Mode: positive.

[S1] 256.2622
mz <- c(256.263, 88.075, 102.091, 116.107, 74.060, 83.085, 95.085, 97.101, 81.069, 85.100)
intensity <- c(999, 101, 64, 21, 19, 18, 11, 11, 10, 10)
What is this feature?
Level 3: C16H33NO | [M+H]+ | Palmitamide or isomer | C(CC)CCCCCCCCCCCCC(N)=O The spectrum does not place double bonds or branches. Compound class: Fatty Acyls. tR 14.6 min.
Peaks:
- m/z 74.060 C3H8NO+ loss of C13H26
- m/z 81.069 C6H9+ loss of C10H25NO
- m/z 83.085 C6H11+ loss of C10H23NO
- m/z 85.100 C6H13+ loss of C10H21NO
- m/z 88.075 C4H10NO+ loss of C12H24
- m/z 95.085 C7H11+ loss of C9H23NO
- m/z 97.101 C7H13+ loss of C9H21NO
- m/z 102.091 C5H12NO+ loss of C11H22
- m/z 116.107 C6H14NO+ loss of C10H20
- m/z 256.263 C16H34NO+ precursor

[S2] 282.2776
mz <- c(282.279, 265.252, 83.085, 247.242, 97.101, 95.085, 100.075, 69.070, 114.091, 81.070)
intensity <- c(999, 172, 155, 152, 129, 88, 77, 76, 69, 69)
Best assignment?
FA 18:1 amide, C18H35NO, [M+H]+ (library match). tR 14.7 min.
Peaks:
- m/z 81.070 C6H9+
- m/z 83.085 C6H11+ loss of C12H25NO
- m/z 95.085 C7H11+ loss of C11H25NO
- m/z 97.101 C7H13+ loss of C11H23NO
- m/z 100.075 C5H10NO+ loss of C13H26
- m/z 114.091 C6H12NO+ loss of C12H24
- m/z 247.242 C18H31+ loss of H2O + NH3
- m/z 265.252 C18H33O+ loss of NH3
- m/z 282.279 C18H36NO+ precursor

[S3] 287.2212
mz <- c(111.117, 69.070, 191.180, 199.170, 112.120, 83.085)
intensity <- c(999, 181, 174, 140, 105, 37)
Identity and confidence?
Best structure, with high confidence: 2,2,4-Trimethyl-1,3-pentadienol diisobutyrate, CC(C)C(=O)OCC(C)(C)C(OC(=O)C(C)C)C(C)C (C16H30O4, [M+H]+). Class: Carboxylic acids and derivatives. Estimated probability 0.91. tR 13.2 min.
Candidates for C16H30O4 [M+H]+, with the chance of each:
- 0.91 2,2,4-Trimethyl-1,3-pentadienol diisobutyrate, CC(C)C(=O)OCC(C)(C)C(OC(=O)C(C)C)C(C)C
- 0.09 something else
Peaks:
- m/z 69.070 C5H9+
- m/z 111.117 C8H15+ loss of C8H16O4
- m/z 191.180 C14H23+ loss of C2H8O4
- m/z 199.170 C12H23O2+ loss of C4H8O2

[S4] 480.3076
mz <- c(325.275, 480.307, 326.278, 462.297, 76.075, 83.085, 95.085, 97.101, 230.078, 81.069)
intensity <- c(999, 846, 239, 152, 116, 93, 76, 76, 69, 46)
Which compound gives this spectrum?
Likely formula C23H46NO7P ([M+H]+, ion C23H47NO7P+). Class: Glycerophospholipids. Estimated probability 0.99. tR 11.5 min.
Candidates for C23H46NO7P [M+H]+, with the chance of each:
- 0.15 CCCCCCCC=CCCCCCCCC(=O)OCC(O)COP(=O)(O)OCCNC (in silico)
- 0.04 CCCCCCC1CC1CCCCCCCC(=O)OCC(O)COP(=O)(O)OCCNC (in silico)
- 0.81 something else
Peaks:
- m/z 76.075 C3H10NO+
- m/z 81.069 C6H9+
- m/z 83.085 C6H11+
- m/z 95.085 C7H11+
- m/z 97.101 C7H13+
- m/z 230.078 C6H17NO6P+
- m/z 325.275 C20H37O3+ loss of C3H10NO4P
- m/z 462.297 C23H45NO6P+ loss of H2O
- m/z 480.307 C23H47NO7P+ precursor

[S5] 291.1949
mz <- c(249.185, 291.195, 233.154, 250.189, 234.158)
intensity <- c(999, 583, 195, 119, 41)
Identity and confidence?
The ion is C18H27O3+. Estimated probability 1.00. tR 10.9 min.
Candidates, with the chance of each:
- 0.08 COC(=O)CC(O)c1cc(C(C)(C)C)c(O)c(C(C)(C)C)c1 as [M+H-H2O]+
- 0.05 1-(3,5-ditert-butyl-4-hydroxyphenyl)butane-1,3-dione, CC(=O)CC(=O)c1cc(C(C)(C)C)c(O)c(C(C)(C)C)c1 as [M+H]+
- 0.87 something else
Peaks:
- m/z 233.154 C15H21O2+ loss of C3H6O
- m/z 249.185 C16H25O2+ loss of C2H2O
- m/z 291.195 C18H27O3+ precursor

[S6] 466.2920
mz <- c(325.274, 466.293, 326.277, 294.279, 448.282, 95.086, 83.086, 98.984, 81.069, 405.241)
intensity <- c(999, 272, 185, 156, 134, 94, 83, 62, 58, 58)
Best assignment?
lysophosphatidylethanolamine; LPE 17:1; C22H44NO7P; [M+H]+. tR 11.4 min.
Peaks:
- m/z 81.069 C6H9+
- m/z 83.086 C6H11+
- m/z 95.086 C7H11+
- m/z 98.984 H4O4P+
- m/z 294.279 C19H36NO+ loss of C3H9O6P
- m/z 325.274 C20H37O3+ loss of C2H8NO4P
- m/z 405.241 C20H38O6P+ loss of C2H7NO
- m/z 448.282 C22H43NO6P+ loss of H2O
- m/z 466.293 C22H45NO7P+ precursor

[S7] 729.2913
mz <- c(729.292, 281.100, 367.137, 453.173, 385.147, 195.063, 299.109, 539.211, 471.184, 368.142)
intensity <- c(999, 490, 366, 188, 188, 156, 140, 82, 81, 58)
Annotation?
Likely formula C32H50O17 ([M+Na]+, ion C32H50NaO17+). Class: Carboxylic acids and derivatives. Estimated probability 1.00. tR 9.8 min.
Candidates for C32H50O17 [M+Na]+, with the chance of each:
- 0.23 CC(O)CC(=O)OC(C)CC(=O)OC(C)CC(=O)OC(C)CC(=O)OC(C)CC(=O)OC(C)CC(=O)OC(C)CC(=O)OC(C)CC(=O)O (in silico)
- 0.77 something else
Peaks:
- m/z 195.063 C8H12NaO4+
- m/z 299.109 C12H20NaO7+
- m/z 729.292 C32H50NaO17+ precursor

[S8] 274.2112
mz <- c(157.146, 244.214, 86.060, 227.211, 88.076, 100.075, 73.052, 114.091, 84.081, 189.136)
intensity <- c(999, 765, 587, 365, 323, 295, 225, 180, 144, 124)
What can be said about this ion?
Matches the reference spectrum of Fragin. Formula C13H27N3O3, ion [M+H]+, structure C(CCC)CCCC(=O)NCC(C(C)C)[N+]([O-])=NO. Compound class: Organonitrogen compounds. tR 9.2 min.
Peaks:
- m/z 84.081 C5H10N+ loss of C8H18N2O3
- m/z 86.060 C4H8NO+ loss of C9H20N2O2
- m/z 88.076 C4H10NO+ loss of C9H18N2O2
- m/z 100.075 C5H10NO+ loss of C8H18N2O2
- m/z 114.091 C6H12NO+ loss of C7H16N2O2

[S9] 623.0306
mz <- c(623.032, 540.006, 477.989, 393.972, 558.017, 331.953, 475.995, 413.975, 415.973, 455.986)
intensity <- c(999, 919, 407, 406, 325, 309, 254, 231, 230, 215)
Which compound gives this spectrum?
No confident match or formula. tR 10.1 min.

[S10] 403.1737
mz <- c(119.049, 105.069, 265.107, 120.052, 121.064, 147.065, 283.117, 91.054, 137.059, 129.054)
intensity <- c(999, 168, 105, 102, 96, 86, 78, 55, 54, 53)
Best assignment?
Likely formula C22H26O7 ([M+H]+, ion C22H27O7+). Class: Benzene and substituted derivatives. Estimated probability 0.96. tR 9.1 min.
Candidates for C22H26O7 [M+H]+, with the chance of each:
- 0.06 Cc1ccc(C2OC3COC(c4ccc(CO)cc4)OC3C(C(O)CO)O2)cc1 (in silico)
- 0.04 Cc1ccc(C2OCC3OC(c4ccc(CO)cc4)OC(C(O)CO)C3O2)cc1 (in silico)
- 0.04 Cc1ccc(C(=O)OCC(O)C(O)C(O)C2COC(c3ccc(C)cc3)O2)cc1 (in silico)
- 0.86 something else
Peaks:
- m/z 91.054 C7H7+
- m/z 105.069 C8H9+
- m/z 119.049 C8H7O+
- m/z 121.064 C8H9O+
- m/z 129.054 C6H9O3+
- m/z 137.059 C8H9O2+
- m/z 147.065 C6H11O4+
- m/z 265.107 C14H17O5+ loss of C8H10O2
- m/z 283.117 C14H19O6+ loss of C8H8O

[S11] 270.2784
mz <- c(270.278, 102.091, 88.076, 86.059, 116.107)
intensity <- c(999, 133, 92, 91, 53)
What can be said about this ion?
Likely formula C17H35NO ([M+H]+, ion C17H36NO+). Estimated probability 0.91. tR 14.9 min.
Candidates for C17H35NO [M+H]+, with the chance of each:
- 0.17 Capsi-amide, CC(=O)NCCCCCCCCCCCCC(C)C
- 0.12 N-Methyl hexadecanamide, CCCCCCCCCCCCCCCC(=O)NC
- 0.10 N-dodecylpentanamide, CCCCCCCCCCCCNC(=O)CCCC
- 0.04 N-tridecylbutanamide, CCCCCCCCCCCCCNC(=O)CCC
- 0.57 something else
Peaks:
- m/z 86.059 C4H8NO+ loss of C13H28
- m/z 88.076 C4H10NO+ loss of C13H26
- m/z 102.091 C5H12NO+ loss of C12H24
- m/z 116.107 C6H14NO+ loss of C11H22
- m/z 270.278 C17H36NO+ precursor

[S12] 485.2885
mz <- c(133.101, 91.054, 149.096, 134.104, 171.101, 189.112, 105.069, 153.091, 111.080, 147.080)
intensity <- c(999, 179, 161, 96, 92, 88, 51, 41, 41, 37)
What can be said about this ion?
[M+H]+ of C29H40O6; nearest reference CCCc1ccc(C2OC(C(O)CO)C3OC(c4ccc(CCC)cc4)OC(CCC)C3O2)cc1, or a close isomer. Belongs to Benzene and substituted derivatives. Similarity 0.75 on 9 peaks. tR 14.0 min.
Peaks:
- m/z 91.054 C7H7+
- m/z 105.069 C8H9+
- m/z 111.080 C7H11O+
- m/z 133.101 C10H13+
- m/z 147.080 C10H11O+
- m/z 149.096 C10H13O+
- m/z 153.091 C9H13O2+

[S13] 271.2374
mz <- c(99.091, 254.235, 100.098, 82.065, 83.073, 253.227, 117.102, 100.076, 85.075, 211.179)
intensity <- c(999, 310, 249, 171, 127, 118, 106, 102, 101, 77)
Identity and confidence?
Likely formula C15H30N2O2 ([M+H]+, ion C15H31N2O2+). Estimated probability 0.76. tR 10.6 min.
Peaks:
- m/z 82.065 C5H8N+ loss of C10H23NO2
- m/z 85.075 C4H9N2+ loss of C11H22O2
- m/z 99.091 C5H11N2+ loss of C10H20O2
- m/z 100.076 C5H10NO+ loss of C10H21NO
- m/z 117.102 C5H13N2O+ loss of C10H18O
- m/z 211.179 C12H23N2O+ loss of C3H8O
- m/z 253.227 C15H29N2O+ loss of H2O

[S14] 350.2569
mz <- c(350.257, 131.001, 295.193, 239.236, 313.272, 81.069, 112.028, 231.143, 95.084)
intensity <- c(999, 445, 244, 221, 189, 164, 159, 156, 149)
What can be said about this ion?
Unassigned. tR 14.5 min.

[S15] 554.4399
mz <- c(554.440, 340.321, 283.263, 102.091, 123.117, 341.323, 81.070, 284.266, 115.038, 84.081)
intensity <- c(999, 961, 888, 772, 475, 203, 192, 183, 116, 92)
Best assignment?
The ion is C32H60NO6+. Class: Fatty Acyls. Estimated probability 0.96. tR 15.1 min.
Peaks:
- m/z 81.070 C6H9+
- m/z 84.081 C5H10N+
- m/z 102.091 C5H12NO+
- m/z 115.038 C5H7O3+
- m/z 123.117 C9H15+
- m/z 283.263 C18H35O2+
- m/z 340.321 C21H42NO2+
- m/z 554.440 C32H60NO6+ precursor

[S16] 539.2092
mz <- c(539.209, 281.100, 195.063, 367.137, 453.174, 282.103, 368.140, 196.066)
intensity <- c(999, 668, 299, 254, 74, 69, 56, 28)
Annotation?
The ion is C24H36NaO12+. Estimated probability 1.00. tR 10.4 min.
Peaks:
- m/z 195.063 C8H12NaO4+
- m/z 539.209 C24H36NaO12+ precursor

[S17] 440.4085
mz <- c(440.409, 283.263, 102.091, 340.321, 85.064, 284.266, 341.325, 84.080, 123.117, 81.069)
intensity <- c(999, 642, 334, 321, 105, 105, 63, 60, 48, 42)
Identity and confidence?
Likely formula C27H53NO3 ([M+H]+, ion C27H54NO3+). Estimated probability 0.95. tR 13.9 min.
Candidates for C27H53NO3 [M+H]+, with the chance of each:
- 0.20 CCCCCCCCCCCCCCCC(=O)OCCN1C(C)(C)CC(O)CC1(C)C (in silico)
- 0.80 something else
Peaks:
- m/z 81.069 C6H9+
- m/z 84.080 C5H10N+
- m/z 85.064 C5H9O+
- m/z 102.091 C5H12NO+
- m/z 123.117 C9H15+
- m/z 283.263 C18H35O2+ loss of C9H19NO
- m/z 340.321 C21H42NO2+ loss of C6H12O
- m/z 440.409 C27H54NO3+ precursor

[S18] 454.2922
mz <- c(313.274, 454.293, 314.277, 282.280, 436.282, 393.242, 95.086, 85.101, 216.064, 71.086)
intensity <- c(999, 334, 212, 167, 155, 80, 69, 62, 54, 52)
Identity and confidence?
Lipid: LPE 16:0 (C21H44NO7P, [M+H]+). Branching and the place of the chain on the backbone are not determined. tR 11.6 min.
Peaks:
- m/z 71.086 C5H11+
- m/z 85.101 C6H13+
- m/z 95.086 C7H11+
- m/z 216.064 C5H15NO6P+
- m/z 282.280 C18H36NO+ loss of C3H9O6P
- m/z 313.274 C19H37O3+ loss of C2H8NO4P
- m/z 436.282 C21H43NO6P+ loss of H2O
- m/z 454.293 C21H45NO7P+ precursor

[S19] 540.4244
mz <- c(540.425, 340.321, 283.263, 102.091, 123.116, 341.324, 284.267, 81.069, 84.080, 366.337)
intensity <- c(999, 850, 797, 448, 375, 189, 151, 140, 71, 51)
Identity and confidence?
Likely formula C31H57NO6 ([M+H]+, ion C31H58NO6+). Class: Fatty Acyls. Estimated probability 0.95. tR 14.2 min.
Candidates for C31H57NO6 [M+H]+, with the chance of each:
- 0.23 CCCCCCCCCCCCCCCC(=O)OCCN1C(C)(C)CC(OC(=O)CCC(=O)O)CC1(C)C (in silico)
- 0.77 something else
Peaks:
- m/z 81.069 C6H9+
- m/z 84.080 C5H10N+
- m/z 102.091 C5H12NO+
- m/z 123.116 C9H15+
- m/z 283.263 C18H35O2+
- m/z 340.321 C21H42NO2+
- m/z 366.337 C23H44NO2+ loss of C8H14O4
- m/z 540.425 C31H58NO6+ precursor

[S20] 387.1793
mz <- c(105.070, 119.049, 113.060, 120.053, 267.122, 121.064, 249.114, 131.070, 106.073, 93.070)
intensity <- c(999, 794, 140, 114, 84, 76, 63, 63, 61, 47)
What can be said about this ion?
Likely formula C22H26O6 ([M+H]+, ion C22H27O6+). Class: Benzene and substituted derivatives. Estimated probability 0.98. tR 9.7 min.
Candidates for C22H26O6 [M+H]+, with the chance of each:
- 0.30 Cc1ccc(C2OC3COC(c4ccc(C)cc4)OC3C(C(O)CO)O2)cc1
- 0.04 Cc1ccc(C2OCC(C(O)C(O)C3COC(c4ccc(C)cc4)O3)O2)cc1
- 0.66 something else
Peaks:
- m/z 93.070 C7H9+
- m/z 105.070 C8H9+
- m/z 113.060 C6H9O2+
- m/z 119.049 C8H7O+
- m/z 121.064 C8H9O+
- m/z 131.070 C6H11O3+
- m/z 267.122 C14H19O5+ loss of C8H8O

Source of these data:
Organism or sample type: Burkholderia cenocepacia
Instrument: impact II
Sample metadata: medium: M9 minimal medium; strain: K56-2; genotype: wild type; extract: ethyl acetate; method: positive mode, impact II
Title: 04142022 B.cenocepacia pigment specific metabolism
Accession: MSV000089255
